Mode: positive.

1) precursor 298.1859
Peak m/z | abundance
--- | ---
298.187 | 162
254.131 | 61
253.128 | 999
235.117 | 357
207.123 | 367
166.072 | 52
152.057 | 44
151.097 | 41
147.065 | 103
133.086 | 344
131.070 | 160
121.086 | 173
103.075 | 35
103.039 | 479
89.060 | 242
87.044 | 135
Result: Likely formula C12H24O7 ([M+NH4]+, ion C12H28NO7+). Likely class: Carboxylic acids and derivatives. Observed at 32 s.
Chance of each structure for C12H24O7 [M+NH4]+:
CCOC(=O)COCCOCCOCCOCCO, p=0.48
not listed, p=0.52
Peaks:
298.187 precursor
253.128 C10H21O7+ (C2H7N lost)
235.117 C10H19O6+ (C2H9NO lost)
207.123 C9H19O5+ (C3H9NO2 lost)
166.072 C5H12NO5+
151.097 C6H15O4+
147.065 C6H11O4+
133.086 C6H13O3+
131.070 C6H11O3+
121.086 C5H13O3+
103.039 C4H7O3+
89.060 C4H9O2+
87.044 C4H7O2+

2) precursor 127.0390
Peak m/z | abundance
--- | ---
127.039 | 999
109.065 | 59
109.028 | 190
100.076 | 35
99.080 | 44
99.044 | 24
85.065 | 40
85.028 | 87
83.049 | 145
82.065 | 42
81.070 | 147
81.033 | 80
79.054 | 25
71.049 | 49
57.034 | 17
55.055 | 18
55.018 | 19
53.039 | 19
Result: The ion is C6H7O3+. Observed at 32 s.
Peaks:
127.039 precursor
109.028 C6H5O2+ (H2O lost)
99.044 C5H7O2+ (CO lost)
85.028 C4H5O2+ (C2H2O lost)
83.049 C5H7O+ (CO2 lost)
81.033 C5H5O+ (CH2O2 lost)
71.049 C4H7O+ (C2O2 lost)
57.034 C3H5O+ (C3H2O2 lost)
55.055 C4H7+ (C2O3 lost)
55.018 C3H3O+ (C3H4O2 lost)
53.039 C4H5+ (C2H2O3 lost)

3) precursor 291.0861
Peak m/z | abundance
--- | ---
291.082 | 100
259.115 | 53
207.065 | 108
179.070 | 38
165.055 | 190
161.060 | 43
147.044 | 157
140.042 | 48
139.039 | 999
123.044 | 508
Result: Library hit: epicatechin; C15H14O6; [M+H]+; Oc1cc(O)c2c(c1)OC(c1ccc(O)c(O)c1)C(O)C2. Could also be 3`,4,4`,5,7-Pentahydroxyflavan (Oc1cc(O)c2c(c1)OC(c1ccc(O)c(O)c1)CC2O). Compound class: Phenylpropanoids and polyketides / Flavonoids. Observed at 35 s.
Peaks:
207.065 C11H11O4+ (C4H4O2 lost)
179.070 C10H11O3+
165.055 C9H9O3+
161.060 C10H9O2+
147.044 C9H7O2+
139.039 C7H7O3+
123.044 C7H7O2+

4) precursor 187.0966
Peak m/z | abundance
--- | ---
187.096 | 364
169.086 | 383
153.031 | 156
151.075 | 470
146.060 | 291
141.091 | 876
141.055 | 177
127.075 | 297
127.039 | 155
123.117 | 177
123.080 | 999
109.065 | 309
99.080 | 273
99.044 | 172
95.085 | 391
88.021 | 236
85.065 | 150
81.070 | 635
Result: Likely formula C9H14O4 ([M+H]+, ion C9H15O4+). Observed at 36 s.
Peaks:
187.096 precursor
169.086 C9H13O3+ (H2O lost)
151.075 C9H11O2+ (2 H2O lost)
141.091 C8H13O2+ (CH2O2 lost)
141.055 C7H9O3+ (C2H6O lost)
127.075 C7H11O2+ (C2H4O2 lost)
127.039 C6H7O3+ (C3H8O lost)
123.080 C8H11O+ (CH2O2 + H2O lost)
109.065 C7H9O+ (C2H6O3 lost)
99.080 C6H11O+ (C3H4O3 lost)
99.044 C5H7O2+ (C4H8O2 lost)
95.085 C7H11+ (C2H4O4 lost)
85.065 C5H9O+
81.070 C6H9+

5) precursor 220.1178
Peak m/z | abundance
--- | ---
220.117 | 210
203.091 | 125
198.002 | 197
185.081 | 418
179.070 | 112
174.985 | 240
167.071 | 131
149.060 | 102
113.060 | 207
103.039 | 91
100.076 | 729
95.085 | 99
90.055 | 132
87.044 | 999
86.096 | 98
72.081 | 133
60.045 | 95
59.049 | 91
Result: The ion is C9H18NO5+. Observed at 37 s.
Peaks:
220.117 precursor
203.091 C9H15O5+ (NH3 lost)
185.081 C9H13O4+ (H2O + NH3 lost)
167.071 C9H11O3+ (2 H2O + NH3 lost)
149.060 C9H9O2+ (H9NO3 lost)
113.060 C6H9O2+
103.039 C4H7O3+
95.085 C7H11+
87.044 C4H7O2+
59.049 C3H7O+

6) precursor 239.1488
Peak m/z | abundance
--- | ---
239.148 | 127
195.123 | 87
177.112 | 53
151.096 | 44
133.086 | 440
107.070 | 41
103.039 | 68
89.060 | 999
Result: The ion is C10H23O6+. Likely class: Organooxygen compounds. Observed at 39 s.
Peaks:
239.148 precursor
195.123 C8H19O5+ (C2H4O lost)
177.112 C8H17O4+ (C2H6O2 lost)
151.096 C6H15O4+ (C4H8O2 lost)
133.086 C6H13O3+
107.070 C4H11O3+
103.039 C4H7O3+
89.060 C4H9O2+

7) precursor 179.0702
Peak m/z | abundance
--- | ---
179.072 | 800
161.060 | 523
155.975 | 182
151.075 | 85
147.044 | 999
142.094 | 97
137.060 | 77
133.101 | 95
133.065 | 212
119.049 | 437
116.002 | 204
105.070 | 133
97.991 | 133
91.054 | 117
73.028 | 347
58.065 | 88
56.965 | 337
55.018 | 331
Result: Tentative: Coniferyl aldehyde (C10H10O3, [M+H]+), COc1cc(C=CC=O)ccc1O, or a close isomer. (Benzenoids > Phenols). Observed at 40 s.
Peaks:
179.072 precursor
161.060 C10H9O2+ (H2O lost)
151.075 C9H11O2+ (CO lost)
147.044 C9H7O2+ (CH4O lost)
137.060 C8H9O2+ (C2H2O lost)
133.065 C9H9O+ (CH2O2 lost)
119.049 C8H7O+ (C2H4O2 lost)
105.070 C8H9+ (C2H2O3 lost)
91.054 C7H7+ (C3H4O3 lost)
55.018 C3H3O+

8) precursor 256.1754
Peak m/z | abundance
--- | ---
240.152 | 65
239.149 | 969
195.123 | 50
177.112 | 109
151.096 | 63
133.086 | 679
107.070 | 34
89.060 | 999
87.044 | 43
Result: Best structure, with high confidence: pentaethylene glycol, OCCOCCOCCOCCOCCO (C10H22O6, [M+NH4]+). Likely class: Organooxygen compounds. Observed at 42 s.
Chance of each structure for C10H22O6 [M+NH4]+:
pentaethylene glycol, OCCOCCOCCOCCOCCO, p=0.90
not listed, p=0.10
Peaks:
239.149 C10H23O6+ (NH3 lost)
195.123 C8H19O5+ (piece *OCCOCCOCCOCCO)
177.112 C8H17O4+ (piece *CCOCCOCCOCCO)
151.096 C6H15O4+ (piece *OCCOCCOCCO)
133.086 C6H13O3+ (piece *CCOCCOCCO)
89.060 C4H9O2+ (piece *CCOCCO)
87.044 C4H7O2+

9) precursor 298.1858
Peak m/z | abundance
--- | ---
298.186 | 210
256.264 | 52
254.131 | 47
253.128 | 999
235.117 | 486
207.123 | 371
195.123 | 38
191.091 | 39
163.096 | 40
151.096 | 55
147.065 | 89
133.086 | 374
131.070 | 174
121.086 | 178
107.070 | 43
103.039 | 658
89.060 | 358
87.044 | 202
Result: Likely formula C12H24O7 ([M+NH4]+, ion C12H28NO7+). Likely class: Carboxylic acids and derivatives. Observed at 43 s.
Chance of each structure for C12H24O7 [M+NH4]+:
CCOC(=O)COCCOCCOCCOCCO, p=0.48
not listed, p=0.52
Peaks:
298.186 precursor
253.128 C10H21O7+ (C2H7N lost)
235.117 C10H19O6+ (C2H9NO lost)
207.123 C9H19O5+ (C3H9NO2 lost)
163.096 C7H15O4+
151.096 C6H15O4+
147.065 C6H11O4+
133.086 C6H13O3+
131.070 C6H11O3+
121.086 C5H13O3+
107.070 C4H11O3+
103.039 C4H7O3+
89.060 C4H9O2+
87.044 C4H7O2+

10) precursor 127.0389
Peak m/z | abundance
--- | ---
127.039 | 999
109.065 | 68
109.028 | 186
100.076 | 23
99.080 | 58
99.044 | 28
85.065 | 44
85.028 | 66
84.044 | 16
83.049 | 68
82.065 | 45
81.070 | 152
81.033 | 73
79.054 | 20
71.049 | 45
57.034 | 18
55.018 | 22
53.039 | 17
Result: The ion is C6H7O3+. Observed at 43 s.
Peaks:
127.039 precursor
109.028 C6H5O2+ (H2O lost)
99.044 C5H7O2+ (CO lost)
85.028 C4H5O2+ (C2H2O lost)
83.049 C5H7O+ (CO2 lost)
81.033 C5H5O+ (CH2O2 lost)
71.049 C4H7O+ (C2O2 lost)
57.034 C3H5O+ (C3H2O2 lost)
55.018 C3H3O+ (C3H4O2 lost)
53.039 C4H5+ (C2H2O3 lost)

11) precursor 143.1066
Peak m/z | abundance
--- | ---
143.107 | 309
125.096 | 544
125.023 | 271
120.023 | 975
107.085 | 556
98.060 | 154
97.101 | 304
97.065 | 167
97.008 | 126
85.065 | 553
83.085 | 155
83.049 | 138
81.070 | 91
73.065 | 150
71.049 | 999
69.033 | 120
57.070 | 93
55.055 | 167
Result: The ion is C8H15O2+. Observed at 43 s.
Peaks:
143.107 precursor
125.096 C8H13O+ (H2O lost)
107.085 C8H11+ (2 H2O lost)
97.101 C7H13+ (CH2O2 lost)
97.065 C6H9O+ (C2H6O lost)
85.065 C5H9O+ (C3H6O lost)
83.085 C6H11+ (C2H4O2 lost)
83.049 C5H7O+ (C3H8O lost)
81.070 C6H9+ (C2H6O2 lost)
73.065 C4H9O+ (C4H6O lost)
71.049 C4H7O+ (C4H8O lost)
69.033 C4H5O+ (C4H10O lost)
57.070 C4H9+ (C4H6O2 lost)
55.055 C4H7+ (C4H8O2 lost)

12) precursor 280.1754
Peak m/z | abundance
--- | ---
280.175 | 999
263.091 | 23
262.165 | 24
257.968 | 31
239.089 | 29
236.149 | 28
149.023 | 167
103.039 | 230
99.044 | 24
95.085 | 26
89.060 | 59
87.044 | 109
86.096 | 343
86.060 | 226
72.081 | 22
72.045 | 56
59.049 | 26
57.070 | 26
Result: Tentative composition C12H26NO6+. Observed at 44 s.
Peaks:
280.175 precursor
262.165 C12H24NO5+ (H2O lost)
236.149 C10H22NO5+ (C2H4O lost)
103.039 C4H7O3+
99.044 C5H7O2+
95.085 C7H11+
89.060 C4H9O2+
87.044 C4H7O2+
86.096 C5H12N+
86.060 C4H8NO+
72.081 C4H10N+
72.045 C3H6NO+
59.049 C3H7O+
57.070 C4H9+

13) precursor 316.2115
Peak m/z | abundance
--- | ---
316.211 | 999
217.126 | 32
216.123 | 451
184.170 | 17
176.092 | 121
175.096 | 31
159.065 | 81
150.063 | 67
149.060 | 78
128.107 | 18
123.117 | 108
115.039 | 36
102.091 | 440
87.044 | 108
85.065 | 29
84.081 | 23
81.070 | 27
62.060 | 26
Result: Likely formula C16H29NO5 ([M+H]+, ion C16H30NO5+). Observed at 50 s.
Chance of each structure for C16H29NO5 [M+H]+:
COC(=O)CCC(=O)OCCN1C(C)(C)CC(O)CC1(C)C, p=0.49
C=C(CC(=O)OC)OOCCN1C(C)(C)CC(O)CC1(C)C, p=0.06
COC(=O)CCC(=O)OCCN1C(C)(C)CCC(O)C1(C)C, p=0.03
not listed, p=0.42
Peaks:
316.211 precursor
216.123 C10H18NO4+
176.092 C7H14NO4+
175.096 C8H15O4+
159.065 C7H11O4+
149.060 C9H9O2+
123.117 C9H15+
115.039 C5H7O3+
102.091 C5H12NO+
87.044 C4H7O2+
85.065 C5H9O+
84.081 C5H10N+
81.070 C6H9+
62.060 C2H8NO+

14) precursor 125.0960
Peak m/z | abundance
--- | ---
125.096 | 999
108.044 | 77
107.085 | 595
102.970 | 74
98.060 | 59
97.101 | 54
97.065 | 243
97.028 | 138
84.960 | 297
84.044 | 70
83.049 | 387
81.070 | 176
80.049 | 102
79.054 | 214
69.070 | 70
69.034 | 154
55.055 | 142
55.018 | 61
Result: The ion is C8H13O+. May be an in-source fragment. Observed at 56 s.
Peaks:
125.096 precursor
107.085 C8H11+ (H2O lost)
97.101 C7H13+ (CO lost)
97.065 C6H9O+ (C2H4 lost)
83.049 C5H7O+ (C3H6 lost)
81.070 C6H9+ (C2H4O lost)
79.054 C6H7+ (C2H6O lost)
69.070 C5H9+ (C3H4O lost)
69.034 C4H5O+ (C4H8 lost)
55.055 C4H7+ (C4H6O lost)
55.018 C3H3O+ (C5H10 lost)

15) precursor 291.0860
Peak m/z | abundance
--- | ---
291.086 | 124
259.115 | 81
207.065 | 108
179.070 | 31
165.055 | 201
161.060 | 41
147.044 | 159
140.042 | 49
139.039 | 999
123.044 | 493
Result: [M+H]+, C15H14O6, Oc1cc(O)c2c(c1)OC(c1ccc(O)c(O)c1)C(O)C2, epicatechin [level 2] Ambiguous: 3`,4,4`,5,7-Pentahydroxyflavan (Oc1cc(O)c2c(c1)OC(c1ccc(O)c(O)c1)CC2O) fits too. Class: Phenylpropanoids and polyketides / Flavonoids. Observed at 57 s.
Peaks:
291.086 precursor
207.065 C11H11O4+ (C4H4O2 lost)
179.070 C10H11O3+
165.055 C9H9O3+
161.060 C10H9O2+
147.044 C9H7O2+
139.039 C7H7O3+
123.044 C7H7O2+

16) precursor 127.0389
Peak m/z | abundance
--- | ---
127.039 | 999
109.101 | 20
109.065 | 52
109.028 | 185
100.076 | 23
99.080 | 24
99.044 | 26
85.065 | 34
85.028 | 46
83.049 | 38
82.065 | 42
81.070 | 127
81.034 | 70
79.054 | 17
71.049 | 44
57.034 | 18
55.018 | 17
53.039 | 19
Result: The ion is C6H7O3+. Observed at 60 s.
Peaks:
127.039 precursor
109.028 C6H5O2+ (H2O lost)
99.044 C5H7O2+ (CO lost)
85.028 C4H5O2+ (C2H2O lost)
83.049 C5H7O+ (CO2 lost)
81.034 C5H5O+ (CH2O2 lost)
71.049 C4H7O+ (C2O2 lost)
57.034 C3H5O+ (C3H2O2 lost)
55.018 C3H3O+ (C3H4O2 lost)
53.039 C4H5+ (C2H2O3 lost)

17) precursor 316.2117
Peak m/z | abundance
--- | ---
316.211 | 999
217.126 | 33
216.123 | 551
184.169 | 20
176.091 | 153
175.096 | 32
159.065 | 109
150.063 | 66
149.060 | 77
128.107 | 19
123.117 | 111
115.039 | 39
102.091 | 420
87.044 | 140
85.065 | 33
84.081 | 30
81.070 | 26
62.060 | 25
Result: Likely formula C16H29NO5 ([M+H]+, ion C16H30NO5+). Observed at 61 s.
Chance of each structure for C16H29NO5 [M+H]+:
COC(=O)CCC(=O)OCCN1C(C)(C)CC(O)CC1(C)C, p=0.49
C=C(CC(=O)OC)OOCCN1C(C)(C)CC(O)CC1(C)C, p=0.06
COC(=O)CCC(=O)OCCN1C(C)(C)CCC(O)C1(C)C, p=0.03
not listed, p=0.42
Peaks:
316.211 precursor
216.123 C10H18NO4+
176.091 C7H14NO4+
175.096 C8H15O4+
159.065 C7H11O4+
149.060 C9H9O2+
123.117 C9H15+
115.039 C5H7O3+
102.091 C5H12NO+
87.044 C4H7O2+
85.065 C5H9O+
84.081 C5H10N+
81.070 C6H9+
62.060 C2H8NO+

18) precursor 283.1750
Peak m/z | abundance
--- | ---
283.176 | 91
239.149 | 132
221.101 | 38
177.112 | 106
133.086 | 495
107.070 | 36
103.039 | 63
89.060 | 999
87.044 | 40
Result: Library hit: Hexaethylene glycol; C12H26O7; [M+H]+; OCCOCCOCCOCCOCCOCCO. (Organooxygen compounds). Observed at 64 s.
Peaks:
283.176 precursor
239.149 C10H23O6+ (C2H4O lost)
177.112 C8H17O4+ (piece *CCOCCOCCOCCO)
133.086 C6H13O3+ (piece *CCOCCOCCO)
89.060 C4H9O2+ (piece *CCOCCO)
87.044 C4H7O2+

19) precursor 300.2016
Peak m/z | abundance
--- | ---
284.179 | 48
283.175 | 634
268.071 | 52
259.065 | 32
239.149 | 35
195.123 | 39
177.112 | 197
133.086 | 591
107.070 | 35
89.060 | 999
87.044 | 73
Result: Best structure, with high confidence: Hexaethylene glycol, OCCOCCOCCOCCOCCOCCO (C12H26O7, [M+NH4]+). Likely class: Organooxygen compounds. Observed at 64 s.
Chance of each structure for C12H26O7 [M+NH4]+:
Hexaethylene glycol, OCCOCCOCCOCCOCCOCCO, p=0.94
not listed, p=0.06
Peaks:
283.175 C12H27O7+ (NH3 lost)
133.086 C6H13O3+ (piece *CCOCCOCCO)
89.060 C4H9O2+ (piece *CCOCCO)
87.044 C4H7O2+

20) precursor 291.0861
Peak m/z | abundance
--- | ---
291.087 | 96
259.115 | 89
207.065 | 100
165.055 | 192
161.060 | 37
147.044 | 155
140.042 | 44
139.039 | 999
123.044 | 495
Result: Neutral formula C15H14O6 ([M+H]+); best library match epicatechin, SMILES c1(C2Oc3cc(O)cc(O)c3CC2O)ccc(O)c(O)c1. The isomer 3`,4,4`,5,7-Pentahydroxyflavan (Oc1cc(O)c2c(c1)OC(c1ccc(O)c(O)c1)CC2O) fits about as well. (Phenylpropanoids and polyketides / Flavonoids). Observed at 68 s.
Peaks:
291.087 precursor
207.065 C11H11O4+ (C4H4O2 lost)
165.055 C9H9O3+
161.060 C10H9O2+
147.044 C9H7O2+
139.039 C7H7O3+
123.044 C7H7O2+

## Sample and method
Source given for the study: built environment
Mass spectrometer: Q Exactive
Study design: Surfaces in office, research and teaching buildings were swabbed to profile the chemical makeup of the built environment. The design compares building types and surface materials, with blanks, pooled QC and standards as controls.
Sample: setting: research building; extract: 50% ethanol; material: whiteboard surface swab; method: C18 positive ESI Q Exactive Plus; surface location: 2nd floor west lounge
Project: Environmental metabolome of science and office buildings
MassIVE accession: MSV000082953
